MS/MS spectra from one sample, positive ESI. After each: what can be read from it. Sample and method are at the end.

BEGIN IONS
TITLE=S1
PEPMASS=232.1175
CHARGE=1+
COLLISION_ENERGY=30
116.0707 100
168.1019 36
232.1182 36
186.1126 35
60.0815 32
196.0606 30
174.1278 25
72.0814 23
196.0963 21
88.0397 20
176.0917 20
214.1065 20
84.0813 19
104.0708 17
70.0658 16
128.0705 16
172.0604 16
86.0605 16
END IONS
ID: Ion C10H18NO5+, likely [M+H]+ of C10H17NO5; structure open. RT 126 s.
Annotated peaks: 60.0815 = C3H10N+; 70.0658 = C4H8N+; 72.0814 = C4H10N+; 84.0813 = C5H10N+; 86.0605 = C4H8NO+; 88.0397 = C3H6NO2+; 104.0708 = C4H10NO2+; 116.0707 = C5H10NO2+; 128.0705 = C6H10NO2+; 168.1019 = C9H14NO2+; 172.0604 = C7H10NO4+; 176.0917 = C7H14NO4+; 186.1126 = C9H16NO3+; 196.0963 = C10H14NO3+; 232.1182 = precursor

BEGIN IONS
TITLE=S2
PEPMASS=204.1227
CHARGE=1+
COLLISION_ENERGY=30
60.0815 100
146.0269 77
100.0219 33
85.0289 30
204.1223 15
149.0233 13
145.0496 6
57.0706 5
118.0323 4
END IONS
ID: The ion is C9H18NO4+. RT 126 s.
Annotated peaks: 57.0706 = C4H9+; 60.0815 = C3H10N+; 85.0289 = C4H5O2+; 145.0496 = C6H9O4+; 204.1223 = precursor

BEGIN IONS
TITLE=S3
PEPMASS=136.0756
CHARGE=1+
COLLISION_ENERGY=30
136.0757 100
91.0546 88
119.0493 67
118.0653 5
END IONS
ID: The ion is C8H10NO+. May be an in-source fragment. RT 126 s.
Annotated peaks: 91.0546 = C7H7+; 118.0653 = C8H8N+; 119.0493 = C8H7O+; 136.0757 = precursor

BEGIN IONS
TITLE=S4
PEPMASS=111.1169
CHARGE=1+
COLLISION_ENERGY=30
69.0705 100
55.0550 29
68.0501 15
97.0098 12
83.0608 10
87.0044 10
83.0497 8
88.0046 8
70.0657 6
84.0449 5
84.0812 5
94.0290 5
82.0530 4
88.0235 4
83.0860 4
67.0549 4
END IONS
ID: The ion is C8H15+. RT 139 s.
Annotated peaks: 55.0550 = C4H7+; 67.0549 = C5H7+; 69.0705 = C5H9+; 83.0860 = C6H11+

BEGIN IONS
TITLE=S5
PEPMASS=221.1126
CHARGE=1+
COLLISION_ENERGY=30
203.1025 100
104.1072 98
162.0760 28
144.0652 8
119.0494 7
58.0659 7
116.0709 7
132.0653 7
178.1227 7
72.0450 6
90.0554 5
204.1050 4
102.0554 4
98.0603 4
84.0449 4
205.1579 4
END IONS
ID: Ion C8H17N2O5+, likely [M+H]+ of C8H16N2O5; structure open. RT 139 s.
Annotated peaks: 58.0659 = C3H8N+; 72.0450 = C3H6NO+; 84.0449 = C4H6NO+; 90.0554 = C3H8NO2+; 98.0603 = C5H8NO+; 102.0554 = C4H8NO2+; 104.1072 = C5H14NO+; 116.0709 = C5H10NO2+; 132.0653 = C5H10NO3+; 144.0652 = C6H10NO3+; 162.0760 = C6H12NO4+; 203.1025 = C8H15N2O4+
Chance of each structure for C8H16N2O5 [M+H]+: 8% 5-amino-2-(2,3-dihydroxypropylamino)-5-oxopentanoic acid, NC(=O)CCC(NCC(O)CO)C(=O)O; 6% CC(NC(CCC(N)=O)C(=O)O)C(O)O; 86% none of these

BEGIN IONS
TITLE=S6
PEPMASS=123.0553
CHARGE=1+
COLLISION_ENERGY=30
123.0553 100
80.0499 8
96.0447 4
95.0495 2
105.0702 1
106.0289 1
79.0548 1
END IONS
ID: The ion is C6H7N2O+. Class: Pyridines and derivatives. RT 141 s.
Annotated peaks: 80.0499 = C5H6N+; 96.0447 = C5H6NO+; 106.0289 = C6H4NO+; 123.0553 = precursor

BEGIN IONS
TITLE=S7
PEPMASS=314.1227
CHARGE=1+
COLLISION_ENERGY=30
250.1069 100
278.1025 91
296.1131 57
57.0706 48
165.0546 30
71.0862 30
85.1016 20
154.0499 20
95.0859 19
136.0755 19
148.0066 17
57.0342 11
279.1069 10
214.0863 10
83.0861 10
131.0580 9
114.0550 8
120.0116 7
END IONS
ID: Ion C14H20NO7+, likely [M+H]+ of C14H19NO7; structure open. Class: Carboxylic acids and derivatives. RT 143 s.
Annotated peaks: 57.0342 = C3H5O+; 57.0706 = C4H9+; 71.0862 = C5H11+; 83.0861 = C6H11+; 85.1016 = C6H13+; 95.0859 = C7H11+; 114.0550 = C5H8NO2+; 136.0755 = C8H10NO+; 154.0499 = C7H8NO3+; 165.0546 = C9H9O3+; 214.0863 = C13H12NO2+; 250.1069 = C13H16NO4+; 278.1025 = C14H16NO5+; 296.1131 = C14H18NO6+
Chance of each structure for C14H19NO7 [M+H]+: 8% O=C(O)C(Cc1ccc(O)cc1)NCC1(O)OCC(O)C1O (in silico); 4% O=C(O)C(Cc1ccc(O)cc1)NCC(=O)C(O)C(O)CO (in silico); 88% none of these

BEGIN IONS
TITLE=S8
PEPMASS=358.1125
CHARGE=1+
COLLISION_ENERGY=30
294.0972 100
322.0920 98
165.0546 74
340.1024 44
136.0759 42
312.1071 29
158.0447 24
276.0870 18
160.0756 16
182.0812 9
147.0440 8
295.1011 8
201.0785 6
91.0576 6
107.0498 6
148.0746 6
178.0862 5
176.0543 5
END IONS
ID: Ion C15H20NO9+, likely [M+H]+ of C15H19NO9; structure open. Class: Carboxylic acids and derivatives. RT 146 s.
Annotated peaks: 107.0498 = C7H7O+; 136.0759 = C8H10NO+; 147.0440 = C9H7O2+; 158.0447 = C6H8NO4+; 160.0756 = C10H10NO+; 165.0546 = C9H9O3+; 178.0862 = C10H12NO2+; 182.0812 = C9H12NO3+; 276.0870 = C14H14NO5+; 294.0972 = C14H16NO6+; 322.0920 = C15H16NO7+; 340.1024 = C15H18NO8+
Chance of each structure for C15H19NO9 [M+H]+: 16% O=C(O)C(Cc1ccc(O)cc1)NC(=O)C1OC(O)C(O)C(O)C1O (in silico); 84% none of these

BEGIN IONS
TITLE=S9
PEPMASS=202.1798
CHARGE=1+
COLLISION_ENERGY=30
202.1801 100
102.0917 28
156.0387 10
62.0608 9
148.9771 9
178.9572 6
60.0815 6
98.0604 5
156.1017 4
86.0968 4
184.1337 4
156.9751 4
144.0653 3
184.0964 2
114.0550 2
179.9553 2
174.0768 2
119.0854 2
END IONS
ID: The ion is C11H24NO2+. RT 149 s.
Annotated peaks: 60.0815 = C3H10N+; 62.0608 = C2H8NO+; 86.0968 = C5H12N+; 98.0604 = C5H8NO+; 102.0917 = C5H12NO+; 202.1801 = precursor
Chance of each structure for C11H23NO2 [M+H]+: 20% 4-Hydroxy-1-(2-hydroxyethyl)-2,2,6,6-tetramethylpiperidine, CC1(C)CC(O)CC(C)(C)N1CCO; 80% none of these

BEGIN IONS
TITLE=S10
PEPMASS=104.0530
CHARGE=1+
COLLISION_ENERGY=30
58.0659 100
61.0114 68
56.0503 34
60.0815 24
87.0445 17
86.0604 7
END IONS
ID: The ion is C4H10NS+. May be an in-source fragment. RT 149 s.
Annotated peaks: 56.0503 = C3H6N+; 58.0659 = C3H8N+; 60.0815 = C3H10N+; 61.0114 = C2H5S+

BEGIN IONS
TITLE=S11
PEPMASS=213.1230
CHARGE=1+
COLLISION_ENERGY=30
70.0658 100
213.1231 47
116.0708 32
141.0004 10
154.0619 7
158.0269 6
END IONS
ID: Ion C10H17N2O3+, likely [M+H]+ of C10H16N2O3; structure open. Class: Carboxylic acids and derivatives. RT 150 s.
Annotated peaks: 70.0658 = C4H8N+; 116.0708 = C5H10NO2+; 213.1231 = precursor
Chance of each structure for C10H16N2O3 [M+H]+: 24% Pro-Pro, O=C(O)C1CCCN1C(=O)C1CCCN1; 6% 1-(2-aminopent-4-enoyl)pyrrolidine-2-carboxylic acid, C=CCC(N)C(=O)N1CCCC1C(=O)O; 70% none of these

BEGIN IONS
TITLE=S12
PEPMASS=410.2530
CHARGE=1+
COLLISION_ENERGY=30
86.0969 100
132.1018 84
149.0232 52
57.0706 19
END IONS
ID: Best ion formula, uncertain: C22H36NO6+. RT 150 s.
Annotated peaks: 57.0706 = C4H9+; 86.0969 = C5H12N+; 132.1018 = C6H14NO2+; 149.0232 = C8H5O3+

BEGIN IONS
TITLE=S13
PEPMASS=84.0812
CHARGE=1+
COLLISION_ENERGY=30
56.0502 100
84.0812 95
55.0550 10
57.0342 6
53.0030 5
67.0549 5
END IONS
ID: The ion is C5H10N+. RT 151 s.
Annotated peaks: 55.0550 = C4H7+; 56.0502 = C3H6N+; 67.0549 = C5H7+; 84.0812 = precursor
Chance of each structure for C5H9N [M+H]+: 16% Pentanenitrile, CCCCC#N; 4% 2-methyl-3-methylideneazetidine, C=C1CNC1C; 80% none of these

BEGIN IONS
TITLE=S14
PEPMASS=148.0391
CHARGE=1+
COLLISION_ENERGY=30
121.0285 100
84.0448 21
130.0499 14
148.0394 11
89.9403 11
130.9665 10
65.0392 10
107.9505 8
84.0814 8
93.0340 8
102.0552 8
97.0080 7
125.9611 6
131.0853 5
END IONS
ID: The ion is C8H6NO2+. RT 152 s.
Annotated peaks: 65.0392 = C5H5+; 93.0340 = C6H5O+; 121.0285 = C7H5O2+; 148.0394 = precursor

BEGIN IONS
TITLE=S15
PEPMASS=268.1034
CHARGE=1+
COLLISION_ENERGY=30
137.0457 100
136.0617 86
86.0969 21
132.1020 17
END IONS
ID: Ion C10H14N5O4+, likely [M+H]+ of C10H13N5O4; structure open. Class: Purine nucleosides. RT 153 s.
Annotated peaks: 136.0617 = C5H6N5+; 137.0457 = C5H5N4O+
Chance of each structure for C10H13N5O4 [M+H]+: 30% Adenosine, Nc1ncnc2c1ncn2C1OC(CO)C(O)C1O; 70% none of these

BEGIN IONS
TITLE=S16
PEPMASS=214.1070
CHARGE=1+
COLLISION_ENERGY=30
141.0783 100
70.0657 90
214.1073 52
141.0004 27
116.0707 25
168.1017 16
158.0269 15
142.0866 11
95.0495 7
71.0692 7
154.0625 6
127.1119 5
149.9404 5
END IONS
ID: Ion C10H16NO4+, likely [M+H]+ of C10H15NO4; structure open. Class: Carboxylic acids and derivatives. RT 160 s.
Annotated peaks: 70.0657 = C4H8N+; 95.0495 = C6H7O+; 116.0707 = C5H10NO2+; 127.1119 = C8H15O+; 142.0866 = C7H12NO2+; 168.1017 = C9H14NO2+; 214.1073 = precursor

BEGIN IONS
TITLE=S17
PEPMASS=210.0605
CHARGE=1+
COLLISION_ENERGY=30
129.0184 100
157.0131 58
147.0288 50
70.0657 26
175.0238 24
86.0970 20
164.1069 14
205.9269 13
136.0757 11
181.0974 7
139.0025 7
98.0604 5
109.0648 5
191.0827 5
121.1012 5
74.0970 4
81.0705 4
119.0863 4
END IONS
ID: The ion is C6H12NO7+. RT 164 s.
Annotated peaks: 129.0184 = C5H5O4+; 147.0288 = C5H7O5+; 157.0131 = C6H5O5+; 175.0238 = C6H7O6+

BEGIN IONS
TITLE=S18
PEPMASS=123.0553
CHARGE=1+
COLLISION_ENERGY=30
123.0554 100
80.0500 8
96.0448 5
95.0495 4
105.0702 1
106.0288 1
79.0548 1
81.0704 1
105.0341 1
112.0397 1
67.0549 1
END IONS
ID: The ion is C6H7N2O+. Class: Pyridines and derivatives. RT 165 s.
Annotated peaks: 67.0549 = C5H7+; 80.0500 = C5H6N+; 96.0448 = C5H6NO+; 106.0288 = C6H4NO+; 123.0554 = precursor

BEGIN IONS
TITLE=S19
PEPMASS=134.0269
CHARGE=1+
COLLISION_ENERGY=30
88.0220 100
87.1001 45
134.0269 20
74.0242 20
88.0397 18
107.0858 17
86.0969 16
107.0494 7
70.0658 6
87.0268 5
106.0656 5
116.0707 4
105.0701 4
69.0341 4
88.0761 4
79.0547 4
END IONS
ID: Ion C4H8NO2S+, likely [M+H]+ of C4H7NO2S; structure open. RT 173 s.
Annotated peaks: 69.0341 = C4H5O+; 70.0658 = C4H8N+; 74.0242 = C2H4NO2+; 88.0220 = C3H6NS+; 88.0397 = C3H6NO2+; 134.0269 = precursor
Chance of each structure for C4H7NO2S [M+H]+: 24% Thiazolidine-4-carboxylic acid, O=C(O)C1CSCN1; 5% 2-amino-4-sulfanylidenebutanoic acid, NC(CC=S)C(=O)O; 3% 3,4-dihydro-2H-1,3-thiazole-1-carboxylic acid, O=C(O)S1=CCNC1; 68% none of these

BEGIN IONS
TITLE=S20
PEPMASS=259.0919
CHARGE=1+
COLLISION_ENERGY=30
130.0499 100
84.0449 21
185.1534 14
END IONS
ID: The ion is C10H15N2O6+. Class: Carboxylic acids and derivatives. RT 173 s.
Annotated peaks: 84.0449 = C4H6NO+; 130.0499 = C5H8NO3+

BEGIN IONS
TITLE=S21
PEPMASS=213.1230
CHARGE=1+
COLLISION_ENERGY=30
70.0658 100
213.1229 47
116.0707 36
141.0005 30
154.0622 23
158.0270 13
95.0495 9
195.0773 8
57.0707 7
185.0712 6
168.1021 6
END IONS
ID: Ion C10H17N2O3+, likely [M+H]+ of C10H16N2O3; structure open. Class: Carboxylic acids and derivatives. RT 174 s.
Annotated peaks: 57.0707 = C4H9+; 70.0658 = C4H8N+; 95.0495 = C6H7O+; 116.0707 = C5H10NO2+; 154.0622 = C8H10O3+•; 168.1021 = C9H14NO2+; 213.1229 = precursor
Chance of each structure for C10H16N2O3 [M+H]+: 24% Pro-Pro, O=C(O)C1CCCN1C(=O)C1CCCN1; 6% 1-(2-aminopent-4-enoyl)pyrrolidine-2-carboxylic acid, C=CCC(N)C(=O)N1CCCC1C(=O)O; 70% none of these

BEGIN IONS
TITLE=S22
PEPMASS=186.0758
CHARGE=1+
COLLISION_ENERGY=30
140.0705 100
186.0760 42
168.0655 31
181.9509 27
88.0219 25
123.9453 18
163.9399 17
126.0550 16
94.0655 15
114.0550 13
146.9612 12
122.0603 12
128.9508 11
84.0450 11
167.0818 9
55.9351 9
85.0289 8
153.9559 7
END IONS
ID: The ion is C8H12NO4+. RT 176 s.
Annotated peaks: 84.0450 = C4H6NO+; 85.0289 = C4H5O2+; 94.0655 = C6H8N+; 114.0550 = C5H8NO2+; 122.0603 = C7H8NO+; 126.0550 = C6H8NO2+; 140.0705 = C7H10NO2+; 168.0655 = C8H10NO3+; 186.0760 = precursor

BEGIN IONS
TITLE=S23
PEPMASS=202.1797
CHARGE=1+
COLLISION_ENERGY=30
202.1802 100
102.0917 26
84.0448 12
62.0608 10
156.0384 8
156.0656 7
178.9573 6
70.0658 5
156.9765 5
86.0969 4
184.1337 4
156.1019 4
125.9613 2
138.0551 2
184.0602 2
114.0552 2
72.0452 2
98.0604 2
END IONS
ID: The ion is C11H24NO2+. RT 177 s.
Annotated peaks: 62.0608 = C2H8NO+; 70.0658 = C4H8N+; 72.0452 = C3H6NO+; 84.0448 = C4H6NO+; 86.0969 = C5H12N+; 98.0604 = C5H8NO+; 102.0917 = C5H12NO+; 202.1802 = precursor

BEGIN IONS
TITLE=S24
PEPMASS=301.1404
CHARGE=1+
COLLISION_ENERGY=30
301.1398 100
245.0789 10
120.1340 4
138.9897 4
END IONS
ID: The ion is C16H22NaO4+. RT 178 s.
Annotated peaks: 245.0789 = C12H14NaO4+; 301.1398 = precursor
Chance of each structure for C16H22O4 [M+Na]+: 26% ditert-butyl benzene-1,4-dicarboxylate, CC(C)(C)OC(=O)c1ccc(C(=O)OC(C)(C)C)cc1; 5% ditert-butyl benzene-1,3-dicarboxylate, CC(C)(C)OC(=O)c1cccc(C(=O)OC(C)(C)C)c1; 69% none of these

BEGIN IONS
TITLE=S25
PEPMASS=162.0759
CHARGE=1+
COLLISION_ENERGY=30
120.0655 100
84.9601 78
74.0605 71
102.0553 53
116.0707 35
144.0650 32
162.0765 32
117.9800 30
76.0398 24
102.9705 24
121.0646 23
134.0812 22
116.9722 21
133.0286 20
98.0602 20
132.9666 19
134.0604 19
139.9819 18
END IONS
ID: Ion C6H12NO4+, likely [M+H]+ of C6H11NO4; structure open. Class: Carboxylic acids and derivatives. RT 179 s.
Annotated peaks: 74.0605 = C3H8NO+; 76.0398 = C2H6NO2+; 98.0602 = C5H8NO+; 102.0553 = C4H8NO2+; 116.0707 = C5H10NO2+; 120.0655 = C4H10NO3+; 134.0812 = C5H12NO3+; 144.0650 = C6H10NO3+; 162.0765 = precursor

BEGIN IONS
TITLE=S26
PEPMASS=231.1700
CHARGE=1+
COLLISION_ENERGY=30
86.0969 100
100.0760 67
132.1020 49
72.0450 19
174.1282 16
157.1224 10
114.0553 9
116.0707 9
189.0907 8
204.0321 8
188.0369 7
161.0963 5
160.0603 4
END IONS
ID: Ion C11H23N2O3+, likely [M+H]+ of C11H22N2O3; structure open. Class: Carboxylic acids and derivatives. RT 185 s.
Annotated peaks: 72.0450 = C3H6NO+; 86.0969 = C5H12N+; 100.0760 = C5H10NO+; 114.0553 = C5H8NO2+; 116.0707 = C5H10NO2+; 132.1020 = C6H14NO2+; 157.1224 = C9H17O2+
Chance of each structure for C11H22N2O3 [M+H]+: 7% 2-(5-aminopentanoylamino)-4-methylpentanoic acid, CC(C)CC(NC(=O)CCCCN)C(=O)O; 6% 3-methyl-2-[4-(methylamino)butanoylamino]pentanoic acid, CCC(C)C(NC(=O)CCCNC)C(=O)O; 3% 4-methyl-2-[4-(methylamino)butanoylamino]pentanoic acid, CNCCCC(=O)NC(CC(C)C)C(=O)O; 84% none of these

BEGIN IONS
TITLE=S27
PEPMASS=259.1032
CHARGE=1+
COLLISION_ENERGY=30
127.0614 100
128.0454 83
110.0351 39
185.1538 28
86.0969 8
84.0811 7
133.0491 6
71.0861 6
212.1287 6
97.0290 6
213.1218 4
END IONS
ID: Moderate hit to Acadesine, NC(=O)c1ncn(C2OC(CO)C(O)C2O)c1N; C9H14N4O5 as [M+H]+. The formula is firmer than the structure. RT 186 s.
Annotated peaks: 97.0290 = C5H5O2+; 110.0351 = C4H4N3O+; 127.0614 = C4H7N4O+; 128.0454 = C4H6N3O2+; 133.0491 = C5H9O4+

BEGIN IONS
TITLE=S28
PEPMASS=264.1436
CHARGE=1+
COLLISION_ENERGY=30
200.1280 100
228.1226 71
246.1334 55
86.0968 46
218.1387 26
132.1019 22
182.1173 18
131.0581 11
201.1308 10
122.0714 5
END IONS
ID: Ion C11H22NO6+, likely [M+H]+ of C11H21NO6; structure open. Class: Carboxylic acids and derivatives. RT 188 s.
Annotated peaks: 86.0968 = C5H12N+; 132.1019 = C6H14NO2+; 182.1173 = C10H16NO2+; 200.1280 = C10H18NO3+; 218.1387 = C10H20NO4+; 228.1226 = C11H18NO4+; 246.1334 = C11H20NO5+
Chance of each structure for C11H21NO6 [M+H]+: 19% CC(C)CC(NCC(=O)C(O)C(O)CO)C(=O)O; 6% CC(C)CC(NCC1(O)OCC(O)C1O)C(=O)O (in silico); 75% none of these

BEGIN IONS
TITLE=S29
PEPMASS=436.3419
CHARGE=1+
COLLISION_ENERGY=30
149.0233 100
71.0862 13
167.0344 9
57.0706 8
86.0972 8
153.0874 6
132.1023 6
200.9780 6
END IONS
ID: Ion C26H46NO4+, likely [M+NH4]+ of C26H42O4; structure open. Class: Benzene and substituted derivatives. RT 195 s.
Annotated peaks: 57.0706 = C4H9+; 71.0862 = C5H11+; 149.0233 = C8H5O3+; 167.0344 = C8H7O4+

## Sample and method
Source: Mus musculus
MS platform: Thermo Q Exactive Orbitrap
Treatment: unilateral ischemia-reperfusion (UIR)
Strain: C57BL/6
Method: positive mode
Material: kidney
Time: day 21 after surgery
Sample: fg-4592(10 mg/kg): 10
Project: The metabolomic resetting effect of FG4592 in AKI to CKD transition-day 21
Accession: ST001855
